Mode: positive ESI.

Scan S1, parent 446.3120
67.0541:5[C5H7+] 69.0697:7[C5H9+] 81.0697:9[C6H9+] 83.0852:6[C6H11+] 84.0442:65[C4H6NO+] 88.0390:29[C3H6NO2+] 95.0853:8[C7H11+] 97.1010:6[C7H13+] 98.8893:4 102.0547:26[C4H8NO2+] 109.1006:9[C8H13+] 114.0550:8[C5H8NO2+] 130.0498:100[C5H8NO3+] 133.1007:5[C10H13+] 142.0507:3 148.0603:90[C5H10NO4+] 175.8883:3 245.2256:4 263.2368:6[C18H31O+] 272.1869:11 290.9389:4 298.2745:11[C18H36NO2+] 346.2717:4 382.2939:8[C22H40NO4+ loss of CH2O2 + H2O] 397.8521:4 428.3027:22 446.3119:47[precursor]
Result: C23H44NO7+; most likely C23H43NO7 as [M+H]+. No structure assigned. Class: Carboxylic acids and derivatives. Confidence 0.97. Observed at 7.5 min.
Ranked candidates for C23H43NO7 [M+H]+: CCCCCCCCC(O)C(O)CCCCCCCC(=O)NC(CCC(=O)O)C(=O)O (in silico): 6%; O=C(O)CCC(NC(=O)CC(O)CCCCCCCCCCCCCCCO)C(=O)O (in silico): 5%; CCCCCC(OC(=O)CCC(N)C(=O)O)C(O)CCCCCCCCCCC(=O)O: 5%; none of these: 84%

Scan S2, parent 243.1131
84.0441:3[C4H6NO+] 84.0805:4[C5H10N+] 136.0861:3 178.0852:3 187.0864:69[C11H11N2O+ loss of C3H4O] 205.0969:23[C11H13N2O2+ loss of C3H2] 215.0816:20[C12H11N2O2+ loss of C2H4] 215.1166:4 241.2605:4 243.1130:100[precursor]
Result: Ion formula C14H15N2O2+; adduct and structure open. Confidence 0.97. Observed at 7.2 min.

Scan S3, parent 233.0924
79.0541:1 104.0492:1[C7H6N+] 107.0490:1 131.0603:2[C8H7N2+] 159.0550:11[C9H7N2O+ loss of C3H6O2] 187.0501:19[C10H7N2O2+ loss of C2H6O] 205.0605:53[C10H9N2O3+ loss of C2H4] 205.0836:1 215.0819:2[C12H11N2O2+ loss of H2O] 233.0919:100[precursor]
Result: Neutral formula C12H12N2O3 ([M+H]+); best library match nalidixic acid, SMILES CCn1cc(C(=O)O)c(=O)c2ccc(C)nc21. No standard was run, so an isomer is possible. (Diazanaphthalenes). Observed at 6.5 min.

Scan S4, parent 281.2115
67.0540:32[C5H7+] 69.0698:4 71.0489:3 79.0540:7[C6H7+] 81.0696:23[C6H9+] 83.0852:5[C6H11+] 91.0540:4 93.0696:14[C7H9+] 95.0491:2 95.0853:35[C7H11+] 97.0643:3 97.1011:2 105.0695:3 107.0853:6[C8H11+] 109.1010:100[C8H13+] 111.0800:2 113.0963:3 119.0855:3 121.1010:10[C9H13+] 123.1167:4[C9H15+] 125.0964:2 131.0852:2 133.1015:3 135.1168:8[C10H15+] 137.0965:4[C9H13O+] 145.1010:2 147.1167:2 155.1061:3
Result: Ion formula C17H29O3+; adduct and structure open. Confidence 0.98. Observed at 6.5 min.

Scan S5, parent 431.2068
83.0222:5 107.0853:23[C8H11+] 119.0854:100[C9H11+] 135.0806:30[C9H11O+]
Result: Ion formula C24H31O7+; adduct and structure open. Confidence 0.98. Observed at 7.4 min.

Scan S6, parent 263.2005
55.0541:41[C4H7+] 67.0540:55[C5H7+] 69.0696:20[C5H9+] 79.0540:56[C6H7+] 81.0697:76[C6H9+] 83.0854:12[C6H11+] 91.0540:39[C7H7+] 93.0697:100[C7H9+] 95.0487:13[C6H7O+] 95.0853:79[C7H11+] 97.0649:10[C6H9O+] 105.0335:10 105.0697:32[C8H9+] 107.0853:83[C8H11+] 109.1010:41[C8H13+] 111.0806:10[C7H11O+] 119.0855:28[C9H11+] 121.1012:62[C9H13+] 123.0804:10[C8H11O+] 131.0854:17[C10H11+] 133.1008:24[C10H13+] 135.1168:50[C10H15+] 145.1009:22[C11H13+] 147.1171:19[C11H15+] 149.1321:14[C11H17+] 187.1476:18 245.1888:12[C17H25O+ loss of H2O] 263.2009:19[precursor]
Result: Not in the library, but it fragments like FA 18:4 offset by -14.0157 = -CH2. Formula C17H26O2, [M+H]+. Reads as one CH2 fewer (demethylated form or lower homolog). The formula is firmer than the structure. Observed at 6.5 min.

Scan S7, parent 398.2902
67.0541:4[C5H7+] 70.0646:6[C4H8N+] 71.0728:4 72.0804:24[C4H10N+] 79.0538:3 81.0693:10[C6H9+] 83.0853:3 86.0597:3 91.0538:2 93.0696:5[C7H9+] 95.0852:12[C7H11+] 96.0802:7[C6H10N+] 98.0960:4[C6H12N+] 107.0851:7[C8H11+] 109.1006:6[C8H13+] 119.0858:3 121.1008:7[C9H13+] 133.1013:3 135.1166:4 187.1463:2 262.0679:2 262.2169:4 263.2011:4 334.2740:34[C21H36NO2+ loss of CH2O2 + H2O] 352.2353:5 352.2845:100[C21H38NO3+ loss of CH2O2] 380.2746:2 398.2904:33[precursor]
Result: C22H40NO5+; most likely C22H39NO5 as [M+H]+. No structure assigned. Confidence 0.72. Observed at 7.6 min.

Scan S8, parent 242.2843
57.0696:8 58.0648:8 72.0807:1 73.0014:1 74.0963:2[C4H12N+] 100.1117:28[C6H14N+] 128.1433:2[C8H18N+] 130.1586:8[C8H20N+] 142.1588:100[C9H20N+] 184.2059:15[C12H26N+ loss of C4H10] 186.2214:29[C12H28N+ loss of C4H8] 242.2842:91[precursor]
Result: [M]+ of Tetrabutylammonium (C16H36N); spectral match. CCCC[N+](CCCC)(CCCC)CCCC. Class: Organonitrogen compounds. Observed at 7.4 min.

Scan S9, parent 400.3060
67.0539:5[C5H7+] 69.0695:5[C5H9+] 70.0648:5[C4H8N+] 81.0697:6[C6H9+] 83.0229:2 83.0857:2 84.0803:5[C5H10N+] 86.0595:3 86.0961:23[C5H12N+] 95.0854:6[C7H11+] 96.0806:4[C6H10N+] 100.0757:4 102.9599:2 109.1008:4[C8H13+] 132.1011:5[C6H14NO2+] 205.9346:2 250.2175:7 267.2208:3 268.2269:5[C16H30NO2+] 336.2898:37[C21H38NO2+ loss of CH2O2 + H2O] 354.2999:100[C21H40NO3+ loss of CH2O2] 354.3497:5 375.2611:2 382.2943:3 400.3060:27[precursor]
Result: C22H42NO5+; most likely C22H41NO5 as [M+H]+. No structure assigned. Class: Carboxylic acids and derivatives. Confidence 0.94. Observed at 7.7 min.
Ranked candidates for C22H41NO5 [M+H]+: CCC(C)C(NC(=O)CCCCCCCCCCCCCCC(=O)O)C(=O)O (in silico): 17%; none of these: 83%

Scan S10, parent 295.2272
57.0333:35[C3H5O+] 67.0540:55[C5H7+] 69.0696:6[C5H9+] 79.0539:14[C6H7+] 81.0696:100[C6H9+] 83.0854:7[C6H11+] 85.0647:5[C5H9O+] 91.0540:8[C7H7+] 93.0696:21[C7H9+] 95.0853:36[C7H11+] 97.0645:4[C6H9O+] 97.1006:4[C7H13+] 105.0696:6[C8H9+] 107.0854:14[C8H11+] 109.1009:41[C8H13+] 119.0854:6[C9H11+] 121.1011:19[C9H13+] 123.1167:86[C9H15+] 125.0960:5[C8H13O+] 133.1012:10[C10H13+] 135.1169:12[C10H15+] 137.1322:4[C10H17+] 145.1009:4 147.1172:5[C11H15+] 149.1325:7[C11H17+] 151.1120:5[C10H15O+] 169.1231:4[C10H17O2+] 187.1484:4
Result: Ion formula C18H31O3+; adduct and structure open. Confidence 1.00. Observed at 7.3 min.

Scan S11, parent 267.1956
55.0541:25[C4H7+] 67.0540:67[C5H7+] 69.0697:22[C5H9+] 79.0540:57[C6H7+] 81.0697:100[C6H9+] 83.0854:15[C6H11+] 85.0646:9[C5H9O+] 91.0540:23[C7H7+] 93.0697:69[C7H9+] 95.0854:67[C7H11+] 97.1011:12[C7H13+] 105.0697:17[C8H9+] 107.0854:67[C8H11+] 109.0647:77[C7H9O+] 109.1010:23[C8H13+] 119.0853:20[C9H11+] 121.1011:72[C9H13+] 123.0792:16 123.1167:10[C9H15+] 124.0869:14 131.0854:8[C10H11+] 133.1012:21[C10H13+] 135.1169:12[C10H15+] 145.1010:9[C11H13+] 147.1166:11[C11H15+] 189.1641:16[C14H21+ loss of C2H6O3] 207.1755:8 249.1850:15[C16H25O2+ loss of H2O]
Result: Ion formula C16H27O3+; adduct and structure open. Confidence 1.00. Observed at 8.0 min.

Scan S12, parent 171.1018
53.0385:2 55.0177:8[C3H3O+] 55.0541:100[C4H7+] 57.0334:2 57.0696:4[C4H9+] 60.9864:3 67.0540:7[C5H7+] 69.0334:2 69.0696:10[C5H9+] 72.0441:26 73.0282:2 78.9968:19 79.0539:11[C6H7+ loss of C3H8O3] 81.0696:9[C6H9+ loss of C3H6O3] 83.0490:2 83.0853:15[C6H11+ loss of C3H4O3] 84.0442:4 86.0964:3 88.9521:3 89.0706:8 91.0537:2 97.0073:13 97.1011:9[C7H13+ loss of C2H2O3] 102.0129:3 107.0851:3 120.0235:3 125.0962:2 130.0075:3
Result: Ion formula C9H15O3+; adduct and structure open. Confidence 1.00. Observed at 7.9 min.

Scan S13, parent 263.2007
55.0541:21[C4H7+] 67.0540:35[C5H7+] 69.0697:12[C5H9+] 71.0489:6[C4H7O+] 79.0540:63[C6H7+] 81.0697:62[C6H9+] 83.0854:12[C6H11+] 85.0647:9[C5H9O+] 91.0540:28[C7H7+] 93.0697:100[C7H9+] 95.0490:11[C6H7O+] 95.0854:50[C7H11+] 97.0646:10[C6H9O+] 105.0698:26[C8H9+] 107.0854:64[C8H11+] 109.0646:8[C7H9O+] 109.1010:18[C8H13+] 119.0855:20[C9H11+] 121.1011:54[C9H13+] 131.0856:11[C10H11+] 133.1012:14[C10H13+] 135.1168:60[C10H15+] 145.1013:11[C11H13+] 147.1167:11[C11H15+] 149.1326:12[C11H17+] 171.1169:6 187.1484:10 263.2013:12[precursor]
Result: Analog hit: FA 18:4 | [M+H]+ | delta -14.0157 | -CH2. So [M+H]+ of C17H26O2. Suggests one CH2 fewer (demethylated form or lower homolog). Observed at 7.7 min.

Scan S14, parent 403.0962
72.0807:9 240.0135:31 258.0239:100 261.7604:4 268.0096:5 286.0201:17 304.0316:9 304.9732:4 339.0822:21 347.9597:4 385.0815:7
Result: No annotation. Observed at 8.1 min.

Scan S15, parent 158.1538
57.0697:100[C4H9+] 74.0597:3 74.9372:4 75.9352:3 78.9968:6 92.9479:2 93.9459:2 97.0074:8 102.0911:94[C5H12NO+ loss of C4H8] 106.9918:3 112.0751:1 115.9641:1 116.1069:2 125.0025:2 158.1540:62[precursor]
Result: C9H20NO+; most likely C9H19NO as [M+H]+. No structure assigned. Confidence 0.95. Observed at 7.9 min.

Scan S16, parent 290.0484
97.0107:2 105.0334:2 132.0444:6[C8H6NO+] 133.0283:3 147.0269:1 160.0393:18[C9H6NO2+] 182.0600:1 191.0164:2 198.0543:2 199.0215:4[C12H7OS+ loss of C2H5NO3] 200.0713:1 203.0158:1 210.0554:10[C13H8NO2+ loss of CH4O2S] 211.0633:4 215.9878:1 216.0117:32[C11H6NO2S+ loss of C3H6O2] 216.0488:2 226.0337:2 227.0164:10[C13H7O2S+ loss of CH5NO2] 244.0430:100[C13H10NO2S+ loss of CH2O2] 290.0490:24[precursor]
Result: C14H12NO4S+; most likely C14H11NO4S as [M+H]+. No structure assigned. Confidence 0.85. Observed at 7.1 min.

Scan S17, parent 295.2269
67.0540:83[C5H7+] 69.0333:19[C4H5O+] 69.0697:44[C5H9+] 79.0540:52[C6H7+] 81.0697:70[C6H9+] 83.0489:19[C5H7O+] 83.0854:35[C6H11+] 91.0541:24[C7H7+] 93.0697:69[C7H9+] 95.0854:97[C7H11+] 97.0646:19[C6H9O+] 97.1010:100[C7H13+] 107.0491:30[C7H7O+] 107.0853:50[C8H11+] 109.1010:46[C8H13+] 119.0854:28[C9H11+] 121.1009:40[C9H13+] 123.0803:21[C8H11O+] 123.1170:14[C9H15+] 125.0960:88[C8H13O+] 133.1010:19[C10H13+] 135.0802:12[C9H11O+] 135.1170:21[C10H15+] 137.0961:50[C9H13O+] 139.1122:17[C9H15O+] 171.1014:30[C9H15O3+] 277.2176:13 295.2247:15[precursor]
Result: Ion formula C18H31O3+; adduct and structure open. Confidence 1.00. Observed at 7.7 min.

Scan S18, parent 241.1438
55.0178:11[C3H3O+] 55.0541:33[C4H7+] 57.0698:9[C4H9+] 62.0747:5 67.0540:24[C5H7+] 69.0331:8[C4H5O+] 69.0697:62[C5H9+] 79.0540:15[C6H7+] 81.0697:20[C6H9+] 83.0125:53[C4H3O2+] 83.0491:8[C5H7O+] 83.0854:7[C6H11+] 91.0540:14[C7H7+] 93.0696:29[C7H9+] 95.0854:83[C7H11+] 96.9608:6 97.0282:8[C5H5O2+] 97.0644:6[C6H9O+] 107.0853:27[C8H11+] 111.0439:19[C6H7O2+] 114.0749:5 121.1013:17[C9H13+] 125.0225:7[C6H5O3+] 127.0392:9[C6H7O3+] 149.0954:9[C10H13O+ loss of C3H8O3] 156.0415:24[C7H8O4+•] 241.1440:100[precursor]
Result: C13H21O4+; most likely C13H20O4 as [M+H]+. No structure assigned. Confidence 1.00. Observed at 7.2 min.

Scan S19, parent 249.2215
55.0541:33[C4H7+] 57.0698:22[C4H9+] 67.0540:63[C5H7+] 69.0697:15[C5H9+] 79.0540:37[C6H7+] 81.0696:92[C6H9+] 83.0854:9[C6H11+] 85.0645:8[C5H9O+] 91.0540:35[C7H7+] 93.0696:61[C7H9+] 95.0853:100[C7H11+] 97.0646:11[C6H9O+] 105.0696:31[C8H9+] 107.0854:48[C8H11+] 109.1010:52[C8H13+] 119.0855:25[C9H11+] 121.1010:35[C9H13+] 123.0803:11[C8H11O+] 123.1171:13[C9H15+] 133.1011:21[C10H13+] 135.1171:17[C10H15+] 137.0961:10[C9H13O+] 147.1165:16[C11H15+] 149.1326:11[C11H17+] 161.1324:16[C12H17+ loss of C5H12O] 175.1495:10 231.2103:7[C17H27+ loss of H2O] 249.2217:15[precursor]
Result: Ion formula C17H29O+; adduct and structure open. Confidence 1.00. Observed at 7.9 min.

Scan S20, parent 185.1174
53.0384:4[C4H5+] 55.0177:8[C3H3O+] 55.0541:100[C4H7+] 57.0334:5[C3H5O+] 57.0696:9[C4H9+] 59.0489:4 61.9276:6 67.0540:28[C5H7+] 69.0333:4[C4H5O+] 69.0696:92[C5H9+] 70.0649:9 73.0645:5[C4H9O+] 79.0540:38[C6H7+] 81.0696:42[C6H9+] 83.0489:14[C5H7O+] 86.0599:13 91.0539:9[C7H7+ loss of C3H10O3] 93.0696:53[C7H9+ loss of C3H8O3] 95.0853:27[C7H11+ loss of C3H6O3] 97.0646:21[C6H9O+ loss of C4H8O2] 97.1009:14[C7H13+ loss of C3H4O3] 98.9611:11 99.9688:7 102.9544:8 116.9718:11 117.9795:10 120.9652:5 121.1012:18[C9H13+ loss of CH2O2 + H2O]
Result: Ion formula C10H17O3+; adduct and structure open. Confidence 1.00. Observed at 8.0 min.

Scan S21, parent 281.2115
57.0337:7[C3H5O+] 57.0701:13[C4H9+] 67.0545:74[C5H7+] 69.0336:10[C4H5O+] 69.0701:15[C5H9+] 79.0546:32[C6H7+] 81.0702:64[C6H9+] 83.0495:12[C5H7O+] 83.0859:18[C6H11+] 91.0547:21[C7H7+] 93.0703:37[C7H9+] 95.0493:7[C6H7O+] 95.0860:100[C7H11+] 97.1016:50[C7H13+] 105.0704:9[C8H9+] 107.0862:35[C8H11+] 109.1017:49[C8H13+] 119.0864:26[C9H11+] 121.1022:27 123.0804:14[C8H11O+] 123.1167:7[C9H15+] 125.0970:33[C8H13O+] 133.1019:14[C10H13+] 135.1176:9[C10H15+] 137.0970:50[C9H13O+] 147.1179:8 167.1080:9 263.2041:7
Result: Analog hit: FA 18:1;O2 | [M+H-H2O]+ | delta -16.0313 | -CH4. Ion formula C17H29O3+. The formula is firmer than the structure. Observed at 6.9 min.

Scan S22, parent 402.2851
81.0700:5[C6H9+] 84.0443:100[C4H6NO+] 96.0443:61[C5H6NO+] 98.0597:4[C5H8NO+] 126.0550:71[C6H8NO2+] 144.0659:24[C6H10NO3+] 241.0438:6 306.2443:24 318.2414:8[C20H32NO2+ loss of CH8O4] 336.7934:4
Result: C21H40NO6+; most likely C21H39NO6 as [M+H]+. No structure assigned. Class: Organooxygen compounds. Confidence 0.95. Observed at 6.5 min.

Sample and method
Sample origin: Amycolatopsis japonicum
Instrument: Orbitrap ID-X
Preparation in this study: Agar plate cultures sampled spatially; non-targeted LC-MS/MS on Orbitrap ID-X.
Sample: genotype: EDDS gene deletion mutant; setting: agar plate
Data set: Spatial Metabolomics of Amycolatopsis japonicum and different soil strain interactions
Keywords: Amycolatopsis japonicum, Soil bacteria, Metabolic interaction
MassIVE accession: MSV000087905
